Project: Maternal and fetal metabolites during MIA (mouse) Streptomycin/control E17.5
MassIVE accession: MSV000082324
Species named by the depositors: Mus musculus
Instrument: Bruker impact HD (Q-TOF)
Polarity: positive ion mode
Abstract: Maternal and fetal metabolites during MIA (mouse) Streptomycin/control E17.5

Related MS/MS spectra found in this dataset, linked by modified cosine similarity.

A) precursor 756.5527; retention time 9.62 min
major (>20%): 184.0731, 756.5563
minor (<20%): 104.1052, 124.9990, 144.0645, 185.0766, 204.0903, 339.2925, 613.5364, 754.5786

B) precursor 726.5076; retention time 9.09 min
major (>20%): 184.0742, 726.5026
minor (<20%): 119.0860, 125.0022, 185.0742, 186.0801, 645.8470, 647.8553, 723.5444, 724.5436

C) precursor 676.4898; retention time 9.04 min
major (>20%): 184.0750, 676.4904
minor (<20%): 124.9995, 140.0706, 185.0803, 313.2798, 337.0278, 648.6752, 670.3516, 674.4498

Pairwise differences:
A vs C: delta m/z 80.0629, +C6H8
A vs B: delta m/z 30.0451, +C2H6

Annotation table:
A: Level 3: PC 34:3 | C42H78NO8P | [M+H]+. Only the total of carbons and double bonds is known.
C: Fragment formulas: 184.0750 C5H15NO4P+, 124.9995 C2H6O4P+. Fragments are those of a phosphatidylcholine. Mass fits PC 28:1, C36H70NO8P, as [M+H]+. Sum composition; the individual chains are not resolved.
B: [M+H]+ of PC 32:4, C40H72NO8P (rule-based lipid annotation). Only the total of carbons and double bonds is known.
